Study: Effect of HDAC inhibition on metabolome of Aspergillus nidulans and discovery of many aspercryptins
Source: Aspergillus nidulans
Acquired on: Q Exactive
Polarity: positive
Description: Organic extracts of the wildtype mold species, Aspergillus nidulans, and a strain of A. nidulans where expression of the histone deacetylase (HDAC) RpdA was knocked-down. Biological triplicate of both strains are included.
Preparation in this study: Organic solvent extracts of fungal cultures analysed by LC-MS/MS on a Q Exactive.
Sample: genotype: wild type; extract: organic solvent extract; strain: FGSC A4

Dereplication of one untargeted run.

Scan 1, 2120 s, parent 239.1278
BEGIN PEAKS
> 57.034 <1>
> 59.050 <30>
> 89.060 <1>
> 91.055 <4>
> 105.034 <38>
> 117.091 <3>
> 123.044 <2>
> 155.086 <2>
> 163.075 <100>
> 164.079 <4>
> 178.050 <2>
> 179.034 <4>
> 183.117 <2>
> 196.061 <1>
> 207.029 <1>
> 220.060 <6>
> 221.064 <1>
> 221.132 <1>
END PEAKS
Likely formula C13H18O4 ([M+H]+, ion C13H19O4+). (p = 0.97).
Candidates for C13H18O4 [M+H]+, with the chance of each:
- 0.14 2-[2-(2-methoxyethoxy)ethoxy]-1-phenylethanone, COCCOCCOCC(=O)c1ccccc1
- 0.09 1-(2-hydroxypropoxy)propan-2-yl benzoate, CC(O)COCC(C)OC(=O)c1ccccc1
- 0.77 something else
Annotated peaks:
- m/z 59.050 C3H7O+ (loss of C10H12O3)
- m/z 105.034 C7H5O+ (loss of C6H14O3)
- m/z 163.075 C10H11O2+ (loss of C3H8O2)

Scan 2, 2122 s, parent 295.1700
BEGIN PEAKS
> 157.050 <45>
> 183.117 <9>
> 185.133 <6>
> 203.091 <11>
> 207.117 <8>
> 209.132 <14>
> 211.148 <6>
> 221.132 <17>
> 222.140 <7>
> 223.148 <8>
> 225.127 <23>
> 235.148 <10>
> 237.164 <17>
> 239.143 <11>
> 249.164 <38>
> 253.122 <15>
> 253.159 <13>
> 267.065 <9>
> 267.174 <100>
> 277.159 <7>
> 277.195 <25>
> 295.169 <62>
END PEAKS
Ion formula C20H23O2+; adduct and structure open. (p = 0.99).
Annotated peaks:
- m/z 183.117 C14H15+ (loss of C6H8O2)
- m/z 185.133 C14H17+ (loss of C6H6O2)
- m/z 207.117 C16H15+ (loss of C4H8O2)
- m/z 209.132 C16H17+ (loss of C4H6O2)
- m/z 211.148 C16H19+ (loss of C4H4O2)
- m/z 221.132 C17H17+ (loss of C3H6O2)
- m/z 223.148 C17H19+ (loss of C3H4O2)
- m/z 225.127 C16H17O+ (loss of C4H6O)
- m/z 235.148 C18H19+ (loss of C2H4O2)
- m/z 237.164 C18H21+ (loss of C2H2O2)
- m/z 239.143 C17H19O+ (loss of C3H4O)
- m/z 249.164 C19H21+ (loss of CH2O2)
- m/z 253.122 C17H17O2+ (loss of C3H6)
- m/z 253.159 C18H21O+ (loss of C2H2O)
- m/z 267.174 C19H23O+ (loss of CO)
- m/z 277.159 C20H21O+ (loss of H2O)
- m/z 295.169 precursor

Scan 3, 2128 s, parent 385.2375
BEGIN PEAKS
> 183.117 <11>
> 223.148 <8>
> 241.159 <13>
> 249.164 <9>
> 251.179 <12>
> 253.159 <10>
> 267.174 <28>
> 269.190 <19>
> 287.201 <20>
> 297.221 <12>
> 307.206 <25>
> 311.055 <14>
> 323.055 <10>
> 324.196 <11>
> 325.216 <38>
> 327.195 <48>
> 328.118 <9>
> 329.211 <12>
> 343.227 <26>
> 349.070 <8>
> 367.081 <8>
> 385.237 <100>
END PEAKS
Ion formula C24H33O4+; adduct and structure open. Likely class: Steroids and steroid derivatives. (p = 0.99).
Annotated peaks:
- m/z 183.117 C14H15+
- m/z 223.148 C17H19+ (loss of C7H14O4)
- m/z 241.159 C17H21O+ (loss of C7H12O3)
- m/z 249.164 C19H21+ (loss of C5H12O4)
- m/z 251.179 C19H23+ (loss of C5H10O4)
- m/z 253.159 C18H21O+ (loss of C6H12O3)
- m/z 267.174 C19H23O+ (loss of C5H10O3)
- m/z 269.190 C19H25O+ (loss of C5H8O3)
- m/z 287.201 C19H27O2+ (loss of C5H6O2)
- m/z 297.221 C21H29O+ (loss of C3H4O3)
- m/z 307.206 C22H27O+ (loss of C2H6O3)
- m/z 325.216 C22H29O2+ (loss of C2H4O2)
- m/z 327.195 C21H27O3+ (loss of C3H6O)
- m/z 329.211 C21H29O3+ (loss of C3H4O)
- m/z 343.227 C22H31O3+ (loss of C2H2O)
- m/z 385.237 precursor

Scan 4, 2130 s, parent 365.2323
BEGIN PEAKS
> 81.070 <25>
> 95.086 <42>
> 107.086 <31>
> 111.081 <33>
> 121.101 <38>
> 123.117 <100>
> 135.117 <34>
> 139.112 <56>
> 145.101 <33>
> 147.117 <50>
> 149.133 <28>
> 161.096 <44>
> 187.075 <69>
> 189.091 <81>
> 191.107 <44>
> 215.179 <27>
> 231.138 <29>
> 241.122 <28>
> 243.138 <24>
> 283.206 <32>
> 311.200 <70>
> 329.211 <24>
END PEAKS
Likely formula C21H32O5 ([M+H]+, ion C21H33O5+). (p = 0.96).
Annotated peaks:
- m/z 81.070 C6H9+
- m/z 95.086 C7H11+
- m/z 107.086 C8H11+
- m/z 111.081 C7H11O+
- m/z 121.101 C9H13+
- m/z 123.117 C9H15+
- m/z 135.117 C10H15+
- m/z 139.112 C9H15O+
- m/z 145.101 C11H13+
- m/z 147.117 C11H15+
- m/z 149.133 C11H17+
- m/z 161.096 C11H13O+
- m/z 187.075 C12H11O2+ (loss of C9H22O3)
- m/z 189.091 C12H13O2+ (loss of C9H20O3)
- m/z 191.107 C12H15O2+ (loss of C9H18O3)
- m/z 215.179 C16H23+ (loss of C5H10O5)
- m/z 231.138 C15H19O2+ (loss of C6H14O3)
- m/z 283.206 C20H27O+ (loss of CH6O4)
- m/z 311.200 C21H27O2+ (loss of 3 H2O)
- m/z 329.211 C21H29O3+ (loss of 2 H2O)

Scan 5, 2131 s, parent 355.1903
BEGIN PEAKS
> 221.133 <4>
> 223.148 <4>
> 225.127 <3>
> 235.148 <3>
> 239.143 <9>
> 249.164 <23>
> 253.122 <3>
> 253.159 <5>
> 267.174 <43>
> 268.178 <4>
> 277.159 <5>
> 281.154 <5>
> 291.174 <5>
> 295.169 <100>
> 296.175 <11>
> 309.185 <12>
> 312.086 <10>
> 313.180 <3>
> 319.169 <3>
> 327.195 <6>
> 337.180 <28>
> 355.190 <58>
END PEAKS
Ion formula C22H27O4+; adduct and structure open. (p = 1.00).
Annotated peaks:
- m/z 239.143 C17H19O+ (loss of C5H8O3)
- m/z 249.164 C19H21+ (loss of C3H6O4)
- m/z 253.159 C18H21O+ (loss of C4H6O3)
- m/z 267.174 C19H23O+ (loss of C3H4O3)
- m/z 277.159 C20H21O+ (loss of C2H6O3)
- m/z 281.154 C19H21O2+ (loss of C3H6O2)
- m/z 291.174 C21H23O+ (loss of CH2O2 + H2O)
- m/z 295.169 C20H23O2+ (loss of C2H4O2)
- m/z 309.185 C21H25O2+ (loss of CH2O2)
- m/z 327.195 C21H27O3+ (loss of CO)
- m/z 337.180 C22H25O3+ (loss of H2O)
- m/z 355.190 precursor

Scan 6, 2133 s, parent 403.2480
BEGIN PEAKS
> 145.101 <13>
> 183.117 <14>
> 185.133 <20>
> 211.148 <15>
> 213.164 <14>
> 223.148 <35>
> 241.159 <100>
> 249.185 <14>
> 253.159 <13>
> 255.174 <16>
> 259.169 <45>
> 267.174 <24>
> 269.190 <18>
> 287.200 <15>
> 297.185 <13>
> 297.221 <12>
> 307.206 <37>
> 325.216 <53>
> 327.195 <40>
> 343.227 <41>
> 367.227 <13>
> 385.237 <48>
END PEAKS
Ion formula C24H35O5+; adduct and structure open. (p = 1.00).
Annotated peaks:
- m/z 145.101 C11H13+
- m/z 183.117 C14H15+
- m/z 185.133 C14H17+
- m/z 211.148 C16H19+ (loss of C8H16O5)
- m/z 213.164 C16H21+ (loss of C8H14O5)
- m/z 223.148 C17H19+ (loss of C7H16O5)
- m/z 241.159 C17H21O+ (loss of C7H14O4)
- m/z 249.185 C16H25O2+ (loss of C8H10O3)
- m/z 253.159 C18H21O+ (loss of C6H14O4)
- m/z 255.174 C18H23O+ (loss of C6H12O4)
- m/z 259.169 C17H23O2+ (loss of C7H12O3)
- m/z 267.174 C19H23O+ (loss of C5H12O4)
- m/z 269.190 C19H25O+ (loss of C5H10O4)
- m/z 287.200 C19H27O2+ (loss of C5H8O3)
- m/z 297.185 C20H25O2+ (loss of C4H10O3)
- m/z 297.221 C21H29O+ (loss of C3H6O4)
- m/z 307.206 C22H27O+ (loss of C2H8O4)
- m/z 325.216 C22H29O2+ (loss of C2H6O3)
- m/z 327.195 C21H27O3+ (loss of C3H8O2)
- m/z 343.227 C22H31O3+ (loss of C2H4O2)
- m/z 367.227 C24H31O3+ (loss of 2 H2O)
- m/z 385.237 C24H33O4+ (loss of H2O)

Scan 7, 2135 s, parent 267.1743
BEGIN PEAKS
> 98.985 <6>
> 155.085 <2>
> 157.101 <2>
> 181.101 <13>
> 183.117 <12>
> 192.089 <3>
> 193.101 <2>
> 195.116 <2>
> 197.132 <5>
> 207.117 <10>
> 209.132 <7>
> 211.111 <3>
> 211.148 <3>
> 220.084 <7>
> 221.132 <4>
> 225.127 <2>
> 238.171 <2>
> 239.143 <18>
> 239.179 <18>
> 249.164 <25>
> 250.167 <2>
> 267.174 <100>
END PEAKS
Ion formula C19H23O+; adduct and structure open. (p = 0.99).
Annotated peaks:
- m/z 155.085 C12H11+ (loss of C7H12O)
- m/z 157.101 C12H13+ (loss of C7H10O)
- m/z 181.101 C14H13+ (loss of C5H10O)
- m/z 183.117 C14H15+ (loss of C5H8O)
- m/z 193.101 C15H13+ (loss of C4H10O)
- m/z 195.116 C15H15+ (loss of C4H8O)
- m/z 197.132 C15H17+ (loss of C4H6O)
- m/z 207.117 C16H15+ (loss of C3H8O)
- m/z 209.132 C16H17+ (loss of C3H6O)
- m/z 211.111 C15H15O+ (loss of C4H8)
- m/z 211.148 C16H19+ (loss of C3H4O)
- m/z 221.132 C17H17+ (loss of C2H6O)
- m/z 225.127 C16H17O+ (loss of C3H6)
- m/z 239.143 C17H19O+ (loss of C2H4)
- m/z 239.179 C18H23+ (loss of CO)
- m/z 249.164 C19H21+ (loss of H2O)
- m/z 267.174 precursor

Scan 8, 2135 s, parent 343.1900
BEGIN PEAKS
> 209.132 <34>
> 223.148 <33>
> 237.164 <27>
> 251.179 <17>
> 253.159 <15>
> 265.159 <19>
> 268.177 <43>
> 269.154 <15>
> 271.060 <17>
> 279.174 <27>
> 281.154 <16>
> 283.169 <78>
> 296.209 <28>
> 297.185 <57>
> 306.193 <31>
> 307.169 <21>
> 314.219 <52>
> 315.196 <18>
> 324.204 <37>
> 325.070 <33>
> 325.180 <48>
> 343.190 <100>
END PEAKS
Ion formula C21H27O4+; adduct and structure open. (p = 0.99).
Annotated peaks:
- m/z 209.132 C16H17+ (loss of C5H10O4)
- m/z 223.148 C17H19+ (loss of C4H8O4)
- m/z 237.164 C18H21+ (loss of C3H6O4)
- m/z 251.179 C19H23+ (loss of C2H4O4)
- m/z 253.159 C18H21O+ (loss of C3H6O3)
- m/z 265.159 C19H21O+ (loss of C2H6O3)
- m/z 269.154 C18H21O2+ (loss of C3H6O2)
- m/z 279.174 C20H23O+ (loss of CH2O2 + H2O)
- m/z 281.154 C19H21O2+ (loss of C2H6O2)
- m/z 283.169 C19H23O2+ (loss of C2H4O2)
- m/z 297.185 C20H25O2+ (loss of CH2O2)
- m/z 307.169 C21H23O2+ (loss of 2 H2O)
- m/z 315.196 C20H27O3+ (loss of CO)
- m/z 325.180 C21H25O3+ (loss of H2O)
- m/z 343.190 precursor

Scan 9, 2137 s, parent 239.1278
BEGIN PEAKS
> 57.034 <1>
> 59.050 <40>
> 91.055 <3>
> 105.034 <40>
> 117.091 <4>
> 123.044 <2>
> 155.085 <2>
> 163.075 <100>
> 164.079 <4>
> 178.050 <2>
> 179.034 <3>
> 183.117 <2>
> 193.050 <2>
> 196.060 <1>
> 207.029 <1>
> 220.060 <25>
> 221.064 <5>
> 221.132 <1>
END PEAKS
Likely formula C13H18O4 ([M+H]+, ion C13H19O4+). Likely class: Benzene and substituted derivatives. (p = 0.94).
Candidates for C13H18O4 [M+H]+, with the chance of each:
- 0.17 1-(2-hydroxypropoxy)propan-2-yl benzoate, CC(O)COCC(C)OC(=O)c1ccccc1
- 0.05 1-(1-hydroxypropan-2-yloxy)propan-2-yl benzoate, CC(CO)OCC(C)OC(=O)c1ccccc1
- 0.03 2-(2-hydroxypropoxy)propyl benzoate, CC(O)COC(C)COC(=O)c1ccccc1
- 0.03 3-(3-hydroxypropoxy)propyl benzoate, O=C(OCCCOCCCO)c1ccccc1
- 0.72 something else
Annotated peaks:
- m/z 59.050 C3H7O+ (loss of C10H12O3)
- m/z 105.034 C7H5O+ (loss of C6H14O3)
- m/z 117.091 C6H13O2+ (loss of C7H6O2)
- m/z 163.075 C10H11O2+ (loss of C3H8O2)

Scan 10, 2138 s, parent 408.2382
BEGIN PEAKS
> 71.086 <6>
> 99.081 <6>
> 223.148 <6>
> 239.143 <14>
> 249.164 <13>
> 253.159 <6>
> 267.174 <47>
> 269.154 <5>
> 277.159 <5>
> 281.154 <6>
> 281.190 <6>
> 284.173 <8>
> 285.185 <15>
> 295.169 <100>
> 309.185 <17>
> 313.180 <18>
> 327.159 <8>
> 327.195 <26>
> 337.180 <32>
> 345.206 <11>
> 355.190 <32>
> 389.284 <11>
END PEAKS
Likely formula C22H30O6 ([M+NH4]+, ion C22H34NO6+). (p = 0.98).
Annotated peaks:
- m/z 71.086 C5H11+
- m/z 99.081 C6H11O+
- m/z 223.148 C17H19+ (loss of C5H15NO6)
- m/z 249.164 C19H21+ (loss of C3H13NO6)
- m/z 267.174 C19H23O+ (loss of C3H11NO5)
- m/z 277.159 C20H21O+ (loss of C2H13NO5)
- m/z 281.154 C19H21O2+ (loss of C3H13NO4)
- m/z 281.190 C20H25O+ (loss of C2H9NO5)
- m/z 285.185 C19H25O2+ (loss of C3H9NO4)
- m/z 295.169 C20H23O2+ (loss of C2H11NO4)
- m/z 309.185 C21H25O2+ (loss of CH9NO4)
- m/z 313.180 C20H25O3+ (loss of C2H9NO3)
- m/z 327.159 C20H23O4+ (loss of C2H11NO2)
- m/z 327.195 C21H27O3+ (loss of CH7NO3)
- m/z 337.180 C22H25O3+ (loss of H9NO3)
- m/z 345.206 C21H29O4+ (loss of CH5NO2)
- m/z 355.190 C22H27O4+ (loss of 2 H2O + NH3)

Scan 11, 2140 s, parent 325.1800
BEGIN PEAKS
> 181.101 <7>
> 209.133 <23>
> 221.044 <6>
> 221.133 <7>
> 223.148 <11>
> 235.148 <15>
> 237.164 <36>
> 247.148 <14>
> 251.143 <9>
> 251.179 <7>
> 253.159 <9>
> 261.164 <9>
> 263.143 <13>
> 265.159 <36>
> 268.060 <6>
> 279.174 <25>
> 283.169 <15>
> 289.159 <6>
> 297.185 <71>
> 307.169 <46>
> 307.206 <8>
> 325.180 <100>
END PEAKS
Ion formula C21H25O3+; adduct and structure open. (p = 0.97).
Annotated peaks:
- m/z 181.101 C14H13+ (loss of C7H12O3)
- m/z 209.133 C16H17+ (loss of C5H8O3)
- m/z 221.133 C17H17+ (loss of C4H8O3)
- m/z 223.148 C17H19+ (loss of C4H6O3)
- m/z 235.148 C18H19+ (loss of C3H6O3)
- m/z 237.164 C18H21+ (loss of C3H4O3)
- m/z 247.148 C19H19+ (loss of C2H6O3)
- m/z 251.143 C18H19O+ (loss of C3H6O2)
- m/z 251.179 C19H23+ (loss of C2H2O3)
- m/z 253.159 C18H21O+ (loss of C3H4O2)
- m/z 261.164 C20H21+ (loss of CH2O2 + H2O)
- m/z 263.143 C19H19O+ (loss of C2H6O2)
- m/z 265.159 C19H21O+ (loss of C2H4O2)
- m/z 279.174 C20H23O+ (loss of CH2O2)
- m/z 283.169 C19H23O2+ (loss of C2H2O)
- m/z 289.159 C21H21O+ (loss of 2 H2O)
- m/z 297.185 C20H25O2+ (loss of CO)
- m/z 307.169 C21H23O2+ (loss of H2O)
- m/z 325.180 precursor

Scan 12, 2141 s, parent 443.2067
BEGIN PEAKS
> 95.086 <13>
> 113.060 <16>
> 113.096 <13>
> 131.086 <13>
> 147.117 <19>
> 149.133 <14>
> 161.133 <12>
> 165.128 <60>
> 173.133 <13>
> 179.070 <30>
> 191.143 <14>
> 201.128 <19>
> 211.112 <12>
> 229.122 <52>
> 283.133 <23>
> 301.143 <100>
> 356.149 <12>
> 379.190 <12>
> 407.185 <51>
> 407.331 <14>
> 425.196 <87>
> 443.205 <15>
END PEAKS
Ion formula C25H31O7+; adduct and structure open. (p = 0.99).
Annotated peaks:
- m/z 95.086 C7H11+
- m/z 113.060 C6H9O2+
- m/z 113.096 C7H13O+
- m/z 131.086 C10H11+
- m/z 147.117 C11H15+
- m/z 149.133 C11H17+
- m/z 161.133 C12H17+
- m/z 165.128 C11H17O+
- m/z 173.133 C13H17+
- m/z 179.070 C10H11O3+
- m/z 191.143 C13H19O+
- m/z 201.128 C14H17O+
- m/z 211.112 C15H15O+
- m/z 229.122 C15H17O2+
- m/z 283.133 C18H19O3+ (loss of C7H12O4)
- m/z 301.143 C18H21O4+ (loss of C7H10O3)
- m/z 379.190 C24H27O4+ (loss of CH2O2 + H2O)
- m/z 407.185 C25H27O5+ (loss of 2 H2O)
- m/z 425.196 C25H29O6+ (loss of H2O)
- m/z 443.205 precursor

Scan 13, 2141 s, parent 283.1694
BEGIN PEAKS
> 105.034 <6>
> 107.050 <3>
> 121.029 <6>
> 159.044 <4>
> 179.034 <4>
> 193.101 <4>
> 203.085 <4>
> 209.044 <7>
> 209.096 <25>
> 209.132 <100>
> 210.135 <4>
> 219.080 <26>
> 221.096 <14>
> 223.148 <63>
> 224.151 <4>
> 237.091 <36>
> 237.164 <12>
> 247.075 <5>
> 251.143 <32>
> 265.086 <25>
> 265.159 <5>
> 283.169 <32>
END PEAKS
Ion formula C19H23O2+; adduct and structure open. (p = 0.99).
Annotated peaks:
- m/z 105.034 C7H5O+ (loss of C12H18O)
- m/z 121.029 C7H5O2+ (loss of C12H18)
- m/z 209.096 C15H13O+ (loss of C4H10O)
- m/z 209.132 C16H17+ (loss of C3H6O2)
- m/z 221.096 C16H13O+ (loss of C3H10O)
- m/z 223.148 C17H19+ (loss of C2H4O2)
- m/z 237.164 C18H21+ (loss of CH2O2)
- m/z 251.143 C18H19O+ (loss of CH4O)
- m/z 265.159 C19H21O+ (loss of H2O)
- m/z 283.169 precursor

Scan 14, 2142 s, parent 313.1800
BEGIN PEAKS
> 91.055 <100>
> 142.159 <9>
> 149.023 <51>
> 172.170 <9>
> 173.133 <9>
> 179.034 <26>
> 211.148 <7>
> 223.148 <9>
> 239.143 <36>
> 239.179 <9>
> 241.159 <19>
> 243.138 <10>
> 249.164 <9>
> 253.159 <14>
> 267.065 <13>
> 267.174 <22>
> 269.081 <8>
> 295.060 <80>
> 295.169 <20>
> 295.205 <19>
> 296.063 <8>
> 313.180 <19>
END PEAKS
Ion formula C20H25O3+; adduct and structure open. (p = 0.99).
Annotated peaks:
- m/z 91.055 C7H7+
- m/z 149.023 C8H5O3+ (loss of C12H20)
- m/z 173.133 C13H17+ (loss of C7H8O3)
- m/z 211.148 C16H19+ (loss of C4H6O3)
- m/z 223.148 C17H19+ (loss of C3H6O3)
- m/z 239.143 C17H19O+ (loss of C3H6O2)
- m/z 239.179 C18H23+ (loss of C2H2O3)
- m/z 241.159 C17H21O+ (loss of C3H4O2)
- m/z 243.138 C16H19O2+ (loss of C4H6O)
- m/z 249.164 C19H21+ (loss of CH2O2 + H2O)
- m/z 253.159 C18H21O+ (loss of C2H4O2)
- m/z 267.174 C19H23O+ (loss of CH2O2)
- m/z 295.169 C20H23O2+ (loss of H2O)
- m/z 313.180 precursor

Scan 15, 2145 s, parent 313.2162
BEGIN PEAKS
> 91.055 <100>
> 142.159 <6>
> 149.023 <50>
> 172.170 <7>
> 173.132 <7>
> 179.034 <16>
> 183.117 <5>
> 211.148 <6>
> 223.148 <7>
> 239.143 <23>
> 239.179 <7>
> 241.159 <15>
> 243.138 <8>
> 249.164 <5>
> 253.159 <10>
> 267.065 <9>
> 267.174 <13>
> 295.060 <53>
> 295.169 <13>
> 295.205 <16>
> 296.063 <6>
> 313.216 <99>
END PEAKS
Ion formula C21H29O2+; adduct and structure open. (p = 0.95).
Annotated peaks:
- m/z 91.055 C7H7+
- m/z 173.132 C13H17+ (loss of C8H12O2)
- m/z 183.117 C14H15+ (loss of C7H14O2)
- m/z 211.148 C16H19+ (loss of C5H10O2)
- m/z 223.148 C17H19+ (loss of C4H10O2)
- m/z 239.143 C17H19O+ (loss of C4H10O)
- m/z 239.179 C18H23+ (loss of C3H6O2)
- m/z 241.159 C17H21O+ (loss of C4H8O)
- m/z 243.138 C16H19O2+ (loss of C5H10)
- m/z 249.164 C19H21+ (loss of C2H8O2)
- m/z 253.159 C18H21O+ (loss of C3H8O)
- m/z 267.174 C19H23O+ (loss of C2H6O)
- m/z 295.205 C21H27O+ (loss of H2O)
- m/z 313.216 precursor

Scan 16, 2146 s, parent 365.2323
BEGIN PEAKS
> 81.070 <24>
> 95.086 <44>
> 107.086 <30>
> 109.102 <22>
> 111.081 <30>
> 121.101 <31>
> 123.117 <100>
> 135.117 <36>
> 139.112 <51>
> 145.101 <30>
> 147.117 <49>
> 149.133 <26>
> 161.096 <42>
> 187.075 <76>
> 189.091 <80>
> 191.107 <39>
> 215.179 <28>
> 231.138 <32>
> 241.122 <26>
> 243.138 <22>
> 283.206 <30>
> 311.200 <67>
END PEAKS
Likely formula C21H32O5 ([M+H]+, ion C21H33O5+). (p = 0.96).
Annotated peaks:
- m/z 81.070 C6H9+
- m/z 95.086 C7H11+
- m/z 107.086 C8H11+
- m/z 109.102 C8H13+
- m/z 111.081 C7H11O+
- m/z 121.101 C9H13+
- m/z 123.117 C9H15+
- m/z 135.117 C10H15+
- m/z 139.112 C9H15O+
- m/z 145.101 C11H13+
- m/z 147.117 C11H15+
- m/z 149.133 C11H17+
- m/z 161.096 C11H13O+
- m/z 187.075 C12H11O2+ (loss of C9H22O3)
- m/z 189.091 C12H13O2+ (loss of C9H20O3)
- m/z 191.107 C12H15O2+ (loss of C9H18O3)
- m/z 215.179 C16H23+ (loss of C5H10O5)
- m/z 231.138 C15H19O2+ (loss of C6H14O3)
- m/z 283.206 C20H27O+ (loss of CH6O4)
- m/z 311.200 C21H27O2+ (loss of 3 H2O)

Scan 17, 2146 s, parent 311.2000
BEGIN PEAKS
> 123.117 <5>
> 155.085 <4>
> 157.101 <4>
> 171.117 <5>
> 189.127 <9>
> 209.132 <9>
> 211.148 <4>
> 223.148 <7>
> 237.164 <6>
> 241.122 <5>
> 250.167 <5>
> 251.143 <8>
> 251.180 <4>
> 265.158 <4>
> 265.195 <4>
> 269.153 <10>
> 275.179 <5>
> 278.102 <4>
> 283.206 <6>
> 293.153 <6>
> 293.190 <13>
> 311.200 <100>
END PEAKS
Tentative composition C21H27O2+. (p = 0.86) Possibly an in-source product of 16.
Annotated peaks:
- m/z 123.117 C9H15+ (loss of C12H12O2)
- m/z 155.085 C12H11+ (loss of C9H16O2)
- m/z 157.101 C12H13+ (loss of C9H14O2)
- m/z 171.117 C13H15+ (loss of C8H12O2)
- m/z 189.127 C13H17O+ (loss of C8H10O)
- m/z 209.132 C16H17+ (loss of C5H10O2)
- m/z 211.148 C16H19+ (loss of C5H8O2)
- m/z 223.148 C17H19+ (loss of C4H8O2)
- m/z 237.164 C18H21+ (loss of C3H6O2)
- m/z 241.122 C16H17O2+ (loss of C5H10)
- m/z 251.143 C18H19O+ (loss of C3H8O)
- m/z 251.180 C19H23+ (loss of C2H4O2)
- m/z 265.158 C19H21O+ (loss of C2H6O)
- m/z 265.195 C20H25+ (loss of CH2O2)
- m/z 269.153 C18H21O2+ (loss of C3H6)
- m/z 275.179 C21H23+ (loss of 2 H2O)
- m/z 283.206 C20H27O+ (loss of CO)
- m/z 293.190 C21H25O+ (loss of H2O)
- m/z 311.200 precursor

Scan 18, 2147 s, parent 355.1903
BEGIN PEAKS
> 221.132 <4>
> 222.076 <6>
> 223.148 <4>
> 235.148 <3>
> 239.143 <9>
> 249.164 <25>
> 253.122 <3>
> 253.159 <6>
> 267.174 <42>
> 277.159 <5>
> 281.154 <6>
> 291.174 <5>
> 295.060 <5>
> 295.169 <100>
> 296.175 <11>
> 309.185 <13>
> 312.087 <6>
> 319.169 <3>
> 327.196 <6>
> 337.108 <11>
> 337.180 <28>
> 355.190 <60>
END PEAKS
Ion formula C22H27O4+; adduct and structure open. (p = 1.00).
Annotated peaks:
- m/z 239.143 C17H19O+ (loss of C5H8O3)
- m/z 249.164 C19H21+ (loss of C3H6O4)
- m/z 253.159 C18H21O+ (loss of C4H6O3)
- m/z 267.174 C19H23O+ (loss of C3H4O3)
- m/z 277.159 C20H21O+ (loss of C2H6O3)
- m/z 281.154 C19H21O2+ (loss of C3H6O2)
- m/z 291.174 C21H23O+ (loss of CH2O2 + H2O)
- m/z 295.169 C20H23O2+ (loss of C2H4O2)
- m/z 309.185 C21H25O2+ (loss of CH2O2)
- m/z 327.196 C21H27O3+ (loss of CO)
- m/z 337.180 C22H25O3+ (loss of H2O)
- m/z 355.190 precursor

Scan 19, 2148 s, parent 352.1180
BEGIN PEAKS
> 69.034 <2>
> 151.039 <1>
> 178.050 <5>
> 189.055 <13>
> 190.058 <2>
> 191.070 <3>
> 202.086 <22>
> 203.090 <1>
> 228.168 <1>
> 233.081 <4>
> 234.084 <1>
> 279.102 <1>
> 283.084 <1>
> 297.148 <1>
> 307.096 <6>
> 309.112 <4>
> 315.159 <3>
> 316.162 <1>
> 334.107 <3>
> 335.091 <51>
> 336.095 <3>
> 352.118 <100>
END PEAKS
Ion formula C20H18NO5+; adduct and structure open. (p = 0.94).
Annotated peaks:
- m/z 69.034 C4H5O+
- m/z 178.050 C9H8NO3+ (loss of C11H10O2)
- m/z 189.055 C11H9O3+ (loss of C9H9NO2)
- m/z 191.070 C11H11O3+ (loss of C9H7NO2)
- m/z 202.086 C12H12NO2+ (loss of C8H6O3)
- m/z 233.081 C13H13O4+ (loss of C7H5NO)
- m/z 307.096 C19H15O4+ (loss of CH3NO)
- m/z 309.112 C19H17O4+ (loss of HNCO)
- m/z 334.107 C20H16NO4+ (loss of H2O)
- m/z 335.091 C20H15O5+ (loss of NH3)
- m/z 352.118 precursor

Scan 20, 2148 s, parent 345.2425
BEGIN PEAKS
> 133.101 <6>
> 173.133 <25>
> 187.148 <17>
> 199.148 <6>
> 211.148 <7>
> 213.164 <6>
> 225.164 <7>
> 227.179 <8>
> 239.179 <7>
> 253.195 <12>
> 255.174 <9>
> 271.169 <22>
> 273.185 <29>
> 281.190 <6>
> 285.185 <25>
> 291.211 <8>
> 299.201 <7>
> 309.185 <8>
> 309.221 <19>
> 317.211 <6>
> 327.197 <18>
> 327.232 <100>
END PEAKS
Ion formula C22H33O3+; adduct and structure open. (p = 1.00).
Annotated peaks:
- m/z 133.101 C10H13+
- m/z 173.133 C13H17+ (loss of C9H16O3)
- m/z 187.148 C14H19+ (loss of C8H14O3)
- m/z 199.148 C15H19+ (loss of C7H14O3)
- m/z 211.148 C16H19+ (loss of C6H14O3)
- m/z 213.164 C16H21+ (loss of C6H12O3)
- m/z 225.164 C17H21+ (loss of C5H12O3)
- m/z 227.179 C17H23+ (loss of C5H10O3)
- m/z 239.179 C18H23+ (loss of C4H10O3)
- m/z 253.195 C19H25+ (loss of C3H8O3)
- m/z 255.174 C18H23O+ (loss of C4H10O2)
- m/z 271.169 C18H23O2+ (loss of C4H10O)
- m/z 273.185 C18H25O2+ (loss of C4H8O)
- m/z 281.190 C20H25O+ (loss of C2H8O2)
- m/z 285.185 C19H25O2+ (loss of C3H8O)
- m/z 291.211 C22H27+ (loss of 3 H2O)
- m/z 299.201 C20H27O2+ (loss of C2H6O)
- m/z 309.221 C22H29O+ (loss of 2 H2O)
- m/z 317.211 C20H29O3+ (loss of C2H4)
- m/z 327.232 C22H31O2+ (loss of H2O)

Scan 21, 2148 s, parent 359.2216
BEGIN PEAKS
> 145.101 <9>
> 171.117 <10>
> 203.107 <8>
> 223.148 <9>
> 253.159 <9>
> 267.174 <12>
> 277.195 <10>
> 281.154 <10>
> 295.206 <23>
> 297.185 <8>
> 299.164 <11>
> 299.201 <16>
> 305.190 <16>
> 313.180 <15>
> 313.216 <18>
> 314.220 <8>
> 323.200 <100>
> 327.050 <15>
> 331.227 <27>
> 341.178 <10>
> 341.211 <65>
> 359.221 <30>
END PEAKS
Ion formula C22H31O4+; adduct and structure open. (p = 1.00).
Annotated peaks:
- m/z 145.101 C11H13+
- m/z 171.117 C13H15+ (loss of C9H16O4)
- m/z 203.107 C13H15O2+ (loss of C9H16O2)
- m/z 223.148 C17H19+ (loss of C5H12O4)
- m/z 253.159 C18H21O+ (loss of C4H10O3)
- m/z 267.174 C19H23O+ (loss of C3H8O3)
- m/z 277.195 C21H25+ (loss of CH6O4)
- m/z 281.154 C19H21O2+ (loss of C3H10O2)
- m/z 295.206 C21H27O+ (loss of CH2O2 + H2O)
- m/z 297.185 C20H25O2+ (loss of C2H6O2)
- m/z 299.164 C19H23O3+ (loss of C3H8O)
- m/z 299.201 C20H27O2+ (loss of C2H4O2)
- m/z 305.190 C22H25O+ (loss of 3 H2O)
- m/z 313.180 C20H25O3+ (loss of C2H6O)
- m/z 313.216 C21H29O2+ (loss of CH2O2)
- m/z 323.200 C22H27O2+ (loss of 2 H2O)
- m/z 331.227 C21H31O3+ (loss of CO)
- m/z 341.211 C22H29O3+ (loss of H2O)
- m/z 359.221 precursor

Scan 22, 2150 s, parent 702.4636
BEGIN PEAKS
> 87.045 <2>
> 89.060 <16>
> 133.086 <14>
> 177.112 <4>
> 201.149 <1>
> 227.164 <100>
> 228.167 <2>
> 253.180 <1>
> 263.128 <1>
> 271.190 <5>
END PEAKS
Likely formula C33H64O14 ([M+NH4]+, ion C33H68NO14+). (p = 0.98).
Annotated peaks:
- m/z 89.060 C4H9O2+
- m/z 133.086 C6H13O3+
- m/z 177.112 C8H17O4+
- m/z 227.164 C13H23O3+
- m/z 271.190 C15H27O4+

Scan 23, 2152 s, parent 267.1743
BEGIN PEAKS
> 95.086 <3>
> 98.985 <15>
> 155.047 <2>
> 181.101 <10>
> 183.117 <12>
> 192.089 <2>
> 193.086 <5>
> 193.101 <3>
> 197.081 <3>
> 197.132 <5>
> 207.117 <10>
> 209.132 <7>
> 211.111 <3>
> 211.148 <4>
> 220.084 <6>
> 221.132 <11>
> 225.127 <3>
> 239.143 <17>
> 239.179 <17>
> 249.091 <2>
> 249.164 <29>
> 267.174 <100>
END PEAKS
Ion formula C19H23O+; adduct and structure open. (p = 0.99).
Annotated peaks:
- m/z 95.086 C7H11+ (loss of C12H12O)
- m/z 181.101 C14H13+ (loss of C5H10O)
- m/z 183.117 C14H15+ (loss of C5H8O)
- m/z 193.101 C15H13+ (loss of C4H10O)
- m/z 197.132 C15H17+ (loss of C4H6O)
- m/z 207.117 C16H15+ (loss of C3H8O)
- m/z 209.132 C16H17+ (loss of C3H6O)
- m/z 211.148 C16H19+ (loss of C3H4O)
- m/z 221.132 C17H17+ (loss of C2H6O)
- m/z 225.127 C16H17O+ (loss of C3H6)
- m/z 239.143 C17H19O+ (loss of C2H4)
- m/z 239.179 C18H23+ (loss of CO)
- m/z 249.164 C19H21+ (loss of H2O)
- m/z 267.174 precursor

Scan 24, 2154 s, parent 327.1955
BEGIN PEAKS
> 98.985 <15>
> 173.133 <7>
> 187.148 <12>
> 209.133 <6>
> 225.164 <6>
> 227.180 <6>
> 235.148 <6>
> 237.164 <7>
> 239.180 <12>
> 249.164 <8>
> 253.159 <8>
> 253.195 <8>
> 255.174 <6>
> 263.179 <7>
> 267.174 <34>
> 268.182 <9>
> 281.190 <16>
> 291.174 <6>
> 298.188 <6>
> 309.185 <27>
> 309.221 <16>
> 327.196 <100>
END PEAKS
Ion formula C21H27O3+; adduct and structure open. (p = 0.99).
Annotated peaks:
- m/z 173.133 C13H17+ (loss of C8H10O3)
- m/z 187.148 C14H19+ (loss of C7H8O3)
- m/z 209.133 C16H17+ (loss of C5H10O3)
- m/z 225.164 C17H21+ (loss of C4H6O3)
- m/z 227.180 C17H23+ (loss of C4H4O3)
- m/z 235.148 C18H19+ (loss of C3H8O3)
- m/z 237.164 C18H21+ (loss of C3H6O3)
- m/z 239.180 C18H23+ (loss of C3H4O3)
- m/z 249.164 C19H21+ (loss of C2H6O3)
- m/z 253.159 C18H21O+ (loss of C3H6O2)
- m/z 253.195 C19H25+ (loss of C2H2O3)
- m/z 255.174 C18H23O+ (loss of C3H4O2)
- m/z 263.179 C20H23+ (loss of CH2O2 + H2O)
- m/z 267.174 C19H23O+ (loss of C2H4O2)
- m/z 268.182 C19H24O+•
- m/z 281.190 C20H25O+ (loss of CH2O2)
- m/z 291.174 C21H23O+ (loss of 2 H2O)
- m/z 309.185 C21H25O2+ (loss of H2O)
- m/z 327.196 precursor

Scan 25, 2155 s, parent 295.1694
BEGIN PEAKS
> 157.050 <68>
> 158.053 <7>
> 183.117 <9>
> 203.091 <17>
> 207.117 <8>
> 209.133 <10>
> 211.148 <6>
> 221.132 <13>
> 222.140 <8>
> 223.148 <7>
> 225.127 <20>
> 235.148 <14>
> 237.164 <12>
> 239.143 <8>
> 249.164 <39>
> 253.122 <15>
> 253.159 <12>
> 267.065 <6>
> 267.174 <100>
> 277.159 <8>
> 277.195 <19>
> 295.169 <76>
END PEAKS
Ion formula C20H23O2+; adduct and structure open. (p = 0.99).
Annotated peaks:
- m/z 183.117 C14H15+ (loss of C6H8O2)
- m/z 207.117 C16H15+ (loss of C4H8O2)
- m/z 209.133 C16H17+ (loss of C4H6O2)
- m/z 211.148 C16H19+ (loss of C4H4O2)
- m/z 221.132 C17H17+ (loss of C3H6O2)
- m/z 223.148 C17H19+ (loss of C3H4O2)
- m/z 225.127 C16H17O+ (loss of C4H6O)
- m/z 235.148 C18H19+ (loss of C2H4O2)
- m/z 237.164 C18H21+ (loss of C2H2O2)
- m/z 239.143 C17H19O+ (loss of C3H4O)
- m/z 249.164 C19H21+ (loss of CH2O2)
- m/z 253.122 C17H17O2+ (loss of C3H6)
- m/z 253.159 C18H21O+ (loss of C2H2O)
- m/z 267.174 C19H23O+ (loss of CO)
- m/z 277.159 C20H21O+ (loss of H2O)
- m/z 295.169 precursor
